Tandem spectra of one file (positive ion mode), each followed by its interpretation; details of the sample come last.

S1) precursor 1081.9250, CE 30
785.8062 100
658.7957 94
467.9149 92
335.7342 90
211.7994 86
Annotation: Not annotated. Elutes at 20.2 min.

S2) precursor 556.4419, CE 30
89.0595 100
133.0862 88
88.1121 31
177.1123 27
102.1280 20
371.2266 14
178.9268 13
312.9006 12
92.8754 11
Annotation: Ion formula C28H62NO9+; adduct and structure open. Likely class: Organooxygen compounds. (p = 1.00). Elutes at 20.3 min.
Assigned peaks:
- 89.0595: C4H9O2+
- 133.0862: C6H13O3+
- 177.1123: C8H17O4+
- 371.2266: C16H35O9+

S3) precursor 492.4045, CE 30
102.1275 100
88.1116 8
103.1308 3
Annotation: Best ion formula, uncertain: C30H54NO4+. (p = 0.65). Elutes at 20.3 min.
Assigned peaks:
- 88.1116: C5H14N+
- 102.1275: C6H16N+

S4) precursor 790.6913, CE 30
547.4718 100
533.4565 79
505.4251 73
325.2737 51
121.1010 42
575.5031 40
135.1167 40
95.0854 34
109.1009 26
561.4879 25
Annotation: triacylglycerol; TG 46:3; C49H88O6; [M+NH4]+. Elutes at 20.3 min.
Assigned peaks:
- 95.0854: C7H11+
- 109.1009: C8H13+
- 121.1010: C9H13+
- 135.1167: C10H15+
- 325.2737: C20H37O3+
- 505.4251: C32H57O4+
- 533.4565: C34H61O4+
- 547.4718: C35H63O4+
- 561.4879: C36H65O4+
- 575.5031: C37H67O4+

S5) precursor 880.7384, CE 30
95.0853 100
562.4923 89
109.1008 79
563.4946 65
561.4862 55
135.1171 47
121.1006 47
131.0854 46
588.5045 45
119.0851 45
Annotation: Ion formula C56H98NO6+; adduct and structure open. Likely class: Glycerolipids. (p = 1.00). Elutes at 20.3 min.
Assigned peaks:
- 95.0853: C7H11+
- 109.1008: C8H13+
- 119.0851: C9H11+
- 121.1006: C9H13+
- 131.0854: C10H11+
- 135.1171: C10H15+
- 561.4862: C36H65O4+

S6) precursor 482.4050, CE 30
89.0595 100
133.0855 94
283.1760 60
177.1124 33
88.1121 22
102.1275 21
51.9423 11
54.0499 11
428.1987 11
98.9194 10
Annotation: Ion formula C25H56NO7+; adduct and structure open. Likely class: Organooxygen compounds. (p = 0.98). Elutes at 20.1 min.

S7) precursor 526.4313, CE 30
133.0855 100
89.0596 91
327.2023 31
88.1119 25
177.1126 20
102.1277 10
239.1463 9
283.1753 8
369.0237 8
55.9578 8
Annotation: Ion formula C27H60NO8+; adduct and structure open. Likely class: Organooxygen compounds. (p = 0.99). Elutes at 20.2 min.
Assigned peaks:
- 283.1753: C12H27O7+

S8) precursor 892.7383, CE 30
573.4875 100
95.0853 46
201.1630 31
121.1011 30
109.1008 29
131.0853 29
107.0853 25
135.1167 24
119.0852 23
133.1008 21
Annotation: Level 3: TG 54:8 | C57H94O6 | [M+NH4]+. Elutes at 20.2 min.
Assigned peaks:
- 95.0853: C7H11+
- 107.0853: C8H11+
- 109.1008: C8H13+
- 119.0852: C9H11+
- 121.1011: C9H13+
- 131.0853: C10H11+
- 133.1008: C10H13+
- 135.1167: C10H15+
- 201.1630: C15H21+
- 573.4875: C37H65O4+

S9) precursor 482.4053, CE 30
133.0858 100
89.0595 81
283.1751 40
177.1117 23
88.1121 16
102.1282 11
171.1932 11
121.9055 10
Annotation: Likely formula C25H52O7 ([M+NH4]+, ion C25H56NO7+). Likely class: Organooxygen compounds. (p = 0.93). Elutes at 20.2 min.
Possible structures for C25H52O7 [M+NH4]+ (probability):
- CCCCCCCCCCCCCOCCOCCOCCOCCOCCOCCO, p=0.28
- CCCCCCCCCCCC(C)OCCOCCOCCOCCOCCOCCO (in silico), p=0.06
- none of these, p=0.66
Assigned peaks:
- 283.1751: C12H27O7+

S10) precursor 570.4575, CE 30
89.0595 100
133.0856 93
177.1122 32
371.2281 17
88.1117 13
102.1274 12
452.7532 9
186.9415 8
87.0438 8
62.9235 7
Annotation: Likely formula C29H60O9 ([M+NH4]+, ion C29H64NO9+). Likely class: Organooxygen compounds. (p = 0.94). Elutes at 20.3 min.
Possible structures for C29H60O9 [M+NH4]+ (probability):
- CCCCCCCCCCCC(C)OCCOCCOCCOCCOCCOCCOCCOCCO, p=0.26
- CCCCCCCCCCCCCOCCOCCOCCOCCOCCOCCOCCOCCO, p=0.14
- CCCCCCCCCCC(CC)OCCOCCOCCOCCOCCOCCOCCOCCO (in silico), p=0.04
- CCCCCCC(CCCCCC)OCCOCCOCCOCCOCCOCCOCCOCCO (in silico), p=0.03
- none of these, p=0.53
Assigned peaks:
- 87.0438: C4H7O2+
- 89.0595: C4H9O2+
- 133.0856: C6H13O3+
- 177.1122: C8H17O4+
- 371.2281: C16H35O9+

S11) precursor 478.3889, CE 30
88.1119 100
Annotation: Ion formula C29H52NO4+; adduct and structure open. Likely class: Steroids and steroid derivatives. (p = 0.93). Elutes at 20.3 min.
Assigned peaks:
- 88.1119: C5H14N+

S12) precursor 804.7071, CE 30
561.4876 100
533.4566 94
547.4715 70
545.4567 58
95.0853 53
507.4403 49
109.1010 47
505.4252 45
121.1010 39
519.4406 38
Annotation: triacylglycerol; TG 47:3; C50H90O6; [M+NH4]+. Elutes at 20.3 min.
Assigned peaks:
- 95.0853: C7H11+
- 109.1010: C8H13+
- 121.1010: C9H13+
- 505.4252: C32H57O4+
- 507.4403: C32H59O4+
- 519.4406: C33H59O4+
- 533.4566: C34H61O4+
- 545.4567: C35H61O4+
- 547.4715: C35H63O4+
- 561.4876: C36H65O4+

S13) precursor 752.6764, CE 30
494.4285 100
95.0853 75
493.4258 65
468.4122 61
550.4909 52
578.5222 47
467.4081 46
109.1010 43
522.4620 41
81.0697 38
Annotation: [M+NH4]+ of TG 43:1, C46H86O6 (rule-based lipid annotation). Elutes at 20.1 min.
Assigned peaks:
- 81.0697: C6H9+
- 95.0853: C7H11+
- 109.1010: C8H13+
- 467.4081: C29H55O4+

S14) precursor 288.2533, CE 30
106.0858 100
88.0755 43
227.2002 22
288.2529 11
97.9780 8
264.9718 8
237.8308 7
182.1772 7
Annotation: Lauryl diethanolamide, CCCCCCCCCCCC(=O)N(CCO)CCO or a close isomer (C16H33NO3, [M+H]+). Likely class: Fatty Acyls. (p = 0.98). Elutes at 20.2 min.
Possible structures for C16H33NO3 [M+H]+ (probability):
- Lauryl diethanolamide, CCCCCCCCCCCC(=O)N(CCO)CCO, p=0.16
- none of these, p=0.84
Assigned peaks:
- 88.0755: C4H10NO+
- 106.0858: C4H12NO2+
- 227.2002: C14H27O2+ (C2H7NO lost)
- 288.2529: precursor

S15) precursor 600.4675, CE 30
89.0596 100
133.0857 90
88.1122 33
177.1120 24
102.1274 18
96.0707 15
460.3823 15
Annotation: Ion formula C30H66NO10+; adduct and structure open. Likely class: Organooxygen compounds. (p = 0.90). Elutes at 20.3 min.
Assigned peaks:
- 89.0596: C4H9O2+
- 133.0857: C6H13O3+
- 177.1120: C8H17O4+

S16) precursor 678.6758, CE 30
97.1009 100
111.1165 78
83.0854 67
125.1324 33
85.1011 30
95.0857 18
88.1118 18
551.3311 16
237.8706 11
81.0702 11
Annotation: Ion formula C44H88NO3+; adduct and structure open. (p = 0.98). Elutes at 20.2 min.
Assigned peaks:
- 81.0702: C6H9+
- 83.0854: C6H11+
- 85.1011: C6H13+
- 95.0857: C7H11+
- 97.1009: C7H13+
- 111.1165: C8H15+
- 125.1324: C9H17+

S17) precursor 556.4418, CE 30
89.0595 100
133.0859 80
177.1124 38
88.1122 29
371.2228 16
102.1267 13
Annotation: Ion formula C28H62NO9+; adduct and structure open. Likely class: Organooxygen compounds. (p = 1.00). Elutes at 20.2 min.
Assigned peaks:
- 89.0595: C4H9O2+
- 133.0859: C6H13O3+
- 177.1124: C8H17O4+

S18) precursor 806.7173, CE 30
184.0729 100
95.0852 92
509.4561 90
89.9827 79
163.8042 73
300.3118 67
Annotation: Unknown. Elutes at 20.2 min.

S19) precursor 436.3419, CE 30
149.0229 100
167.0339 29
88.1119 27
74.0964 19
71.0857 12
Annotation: Ion formula C26H46NO4+; adduct and structure open. Likely class: Benzene and substituted derivatives. (p = 1.00). Elutes at 20.3 min.
Assigned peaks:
- 71.0857: C5H11+
- 149.0229: C8H5O3+
- 167.0339: C8H7O4+

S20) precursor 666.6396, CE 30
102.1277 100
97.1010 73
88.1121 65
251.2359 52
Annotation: Ion formula C42H84NO4+; adduct and structure open. (p = 0.97). Elutes at 20.2 min.
Assigned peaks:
- 97.1010: C7H13+
- 251.2359: C17H31O+

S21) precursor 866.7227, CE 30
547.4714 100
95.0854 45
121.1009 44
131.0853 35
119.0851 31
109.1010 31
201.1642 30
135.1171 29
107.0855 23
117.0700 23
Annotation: Level 3: TG 52:7 | C55H92O6 | [M+NH4]+. Only the total of carbons and double bonds is known. Elutes at 20.2 min.
Assigned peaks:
- 95.0854: C7H11+
- 107.0855: C8H11+
- 109.1010: C8H13+
- 117.0700: C9H9+
- 119.0851: C9H11+
- 121.1009: C9H13+
- 131.0853: C10H11+
- 135.1171: C10H15+
- 201.1642: C15H21+
- 547.4714: C35H63O4+

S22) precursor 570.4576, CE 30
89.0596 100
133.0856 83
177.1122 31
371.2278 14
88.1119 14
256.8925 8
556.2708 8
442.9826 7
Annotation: Likely formula C29H60O9 ([M+NH4]+, ion C29H64NO9+). Likely class: Organooxygen compounds. (p = 0.94). Elutes at 20.2 min.
Possible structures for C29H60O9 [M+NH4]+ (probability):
- CCCCCCCCCCCC(C)OCCOCCOCCOCCOCCOCCOCCOCCO, p=0.26
- CCCCCCCCCCCCCOCCOCCOCCOCCOCCOCCOCCOCCO, p=0.14
- CCCCCCCCCCC(CC)OCCOCCOCCOCCOCCOCCOCCOCCO (in silico), p=0.04
- CCCCCCC(CCCCCC)OCCOCCOCCOCCOCCOCCOCCOCCO (in silico), p=0.03
- none of these, p=0.53
Assigned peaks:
- 89.0596: C4H9O2+
- 133.0856: C6H13O3+
- 177.1122: C8H17O4+
- 371.2278: C16H35O9+

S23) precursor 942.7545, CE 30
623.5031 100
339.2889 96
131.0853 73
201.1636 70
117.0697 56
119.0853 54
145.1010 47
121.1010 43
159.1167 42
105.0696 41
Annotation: triacylglycerol; TG 58:11; C61H96O6; [M+NH4]+. Elutes at 20.1 min.
Assigned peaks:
- 105.0696: C8H9+
- 117.0697: C9H9+
- 119.0853: C9H11+
- 121.1010: C9H13+
- 131.0853: C10H11+
- 145.1010: C11H13+
- 159.1167: C12H15+
- 201.1636: C15H21+
- 339.2889: C21H39O3+
- 623.5031: C41H67O4+

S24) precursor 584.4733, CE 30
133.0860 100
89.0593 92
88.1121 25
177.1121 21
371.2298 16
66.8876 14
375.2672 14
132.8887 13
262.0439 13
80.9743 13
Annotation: Ion formula C30H66NO9+; adduct and structure open. Likely class: Organooxygen compounds. (p = 0.97). Elutes at 20.2 min.
Assigned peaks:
- 89.0593: C4H9O2+
- 133.0860: C6H13O3+
- 177.1121: C8H17O4+

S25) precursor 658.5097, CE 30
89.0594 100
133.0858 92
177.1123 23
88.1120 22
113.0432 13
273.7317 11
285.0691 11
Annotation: Ion formula C33H72NO11+; adduct and structure open. Likely class: Organooxygen compounds. (p = 0.97). Elutes at 20.2 min.
Assigned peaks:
- 89.0594: C4H9O2+
- 133.0858: C6H13O3+
- 177.1123: C8H17O4+

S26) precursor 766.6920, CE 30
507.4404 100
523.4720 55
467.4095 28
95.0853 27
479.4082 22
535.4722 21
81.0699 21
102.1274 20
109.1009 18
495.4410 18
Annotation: Ion formula C47H92NO6+; adduct and structure open. Likely class: Glycerolipids. (p = 1.00). Elutes at 20.3 min.
Assigned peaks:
- 81.0699: C6H9+
- 95.0853: C7H11+
- 109.1009: C8H13+
- 467.4095: C29H55O4+
- 479.4082: C30H55O4+
- 495.4410: C31H59O4+
- 507.4404: C32H59O4+
- 523.4720: C33H63O4+
- 535.4722: C34H63O4+

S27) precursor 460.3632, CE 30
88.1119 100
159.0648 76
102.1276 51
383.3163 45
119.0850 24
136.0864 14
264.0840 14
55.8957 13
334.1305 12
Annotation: Ion formula C25H50NO6+; adduct and structure open. (p = 0.96). Elutes at 20.2 min.
Assigned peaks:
- 119.0850: C9H11+
- 159.0648: C7H11O4+

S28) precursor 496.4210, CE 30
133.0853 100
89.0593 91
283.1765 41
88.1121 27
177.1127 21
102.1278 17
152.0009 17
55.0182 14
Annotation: Ion formula C26H58NO7+; adduct and structure open. (p = 0.92). Elutes at 20.3 min.
Assigned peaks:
- 55.0182: C3H3O+

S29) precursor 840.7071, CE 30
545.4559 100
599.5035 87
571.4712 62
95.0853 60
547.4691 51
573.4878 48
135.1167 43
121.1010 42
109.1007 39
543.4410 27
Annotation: Likely formula C53H90O6 ([M+NH4]+, ion C53H94NO6+). Likely class: Glycerolipids. (p = 0.95). Elutes at 20.2 min.
Assigned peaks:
- 95.0853: C7H11+
- 109.1007: C8H13+
- 121.1010: C9H13+
- 135.1167: C10H15+
- 543.4410: C35H59O4+
- 545.4559: C35H61O4+
- 571.4712: C37H63O4+
- 573.4878: C37H65O4+
- 599.5035: C39H67O4+

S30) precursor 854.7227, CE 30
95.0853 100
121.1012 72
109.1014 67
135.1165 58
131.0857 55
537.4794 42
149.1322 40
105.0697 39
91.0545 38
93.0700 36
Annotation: Ion formula C54H96NO6+; adduct and structure open. Likely class: Glycerolipids. (p = 1.00). Elutes at 20.3 min.
Assigned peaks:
- 91.0545: C7H7+
- 93.0700: C7H9+
- 95.0853: C7H11+
- 105.0697: C8H9+
- 109.1014: C8H13+
- 121.1012: C9H13+
- 131.0857: C10H11+
- 135.1165: C10H15+
- 149.1322: C11H17+

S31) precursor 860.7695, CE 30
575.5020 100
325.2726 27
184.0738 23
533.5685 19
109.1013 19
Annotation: [M+NH4]+ of TG 51:3, C54H98O6 (rule-based lipid annotation). Sum composition; the individual chains are not resolved. Elutes at 20.3 min.
Assigned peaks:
- 109.1013: C8H13+
- 325.2726: C20H37O3+
- 575.5020: C37H67O4+

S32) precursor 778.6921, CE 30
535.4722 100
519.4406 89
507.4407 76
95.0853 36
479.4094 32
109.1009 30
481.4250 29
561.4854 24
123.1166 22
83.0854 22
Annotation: triacylglycerol; TG 45:2; C48H88O6; [M+NH4]+. Only the total of carbons and double bonds is known. Elutes at 20.2 min.
Assigned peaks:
- 83.0854: C6H11+
- 95.0853: C7H11+
- 109.1009: C8H13+
- 123.1166: C9H15+
- 479.4094: C30H55O4+
- 481.4250: C30H57O4+
- 507.4407: C32H59O4+
- 519.4406: C33H59O4+
- 535.4722: C34H63O4+
- 561.4854: C36H65O4+

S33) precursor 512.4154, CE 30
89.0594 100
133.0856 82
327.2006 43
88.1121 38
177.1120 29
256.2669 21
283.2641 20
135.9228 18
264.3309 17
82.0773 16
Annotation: Ion formula C26H58NO8+; adduct and structure open. Likely class: Organooxygen compounds. (p = 0.99). Elutes at 20.3 min.
Assigned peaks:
- 89.0594: C4H9O2+
- 133.0856: C6H13O3+
- 177.1120: C8H17O4+
- 327.2006: C14H31O8+

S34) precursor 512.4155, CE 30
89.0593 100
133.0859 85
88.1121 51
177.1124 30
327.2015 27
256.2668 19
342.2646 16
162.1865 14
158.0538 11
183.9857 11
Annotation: Ion formula C26H58NO8+; adduct and structure open. Likely class: Organooxygen compounds. (p = 0.99). Elutes at 20.2 min.
Assigned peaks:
- 89.0593: C4H9O2+
- 133.0859: C6H13O3+
- 177.1124: C8H17O4+
- 327.2015: C14H31O8+

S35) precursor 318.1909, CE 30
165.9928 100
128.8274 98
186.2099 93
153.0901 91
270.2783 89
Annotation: Not annotated. Elutes at 20.3 min.

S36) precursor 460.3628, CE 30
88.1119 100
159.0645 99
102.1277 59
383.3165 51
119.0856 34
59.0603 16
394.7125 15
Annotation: Ion formula C25H50NO6+; adduct and structure open. (p = 0.96). Elutes at 20.3 min.
Assigned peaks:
- 119.0856: C9H11+
- 159.0645: C7H11O4+

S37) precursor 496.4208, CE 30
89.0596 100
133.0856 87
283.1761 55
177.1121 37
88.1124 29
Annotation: Ion formula C26H58NO7+; adduct and structure open. Likely class: Organooxygen compounds. (p = 0.92). Elutes at 20.2 min.

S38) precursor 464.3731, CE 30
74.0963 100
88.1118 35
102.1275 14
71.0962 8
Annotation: Ion formula C28H50NO4+; adduct and structure open. (p = 0.98). Elutes at 20.1 min.
Assigned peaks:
- 74.0963: C4H12N+
- 88.1118: C5H14N+
- 102.1275: C6H16N+

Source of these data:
Organism or sample type: Caenorhabditis elegans
Instrument: Thermo Orbitrap ID-X Tribrid
Genotype: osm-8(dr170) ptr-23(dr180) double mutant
Time: day 1 adult
Medium: NGM plates with OP50, 51 mM NaCl
Method: positive mode lipidomics, C18
Material: whole worms (day 1 adults)
Sample: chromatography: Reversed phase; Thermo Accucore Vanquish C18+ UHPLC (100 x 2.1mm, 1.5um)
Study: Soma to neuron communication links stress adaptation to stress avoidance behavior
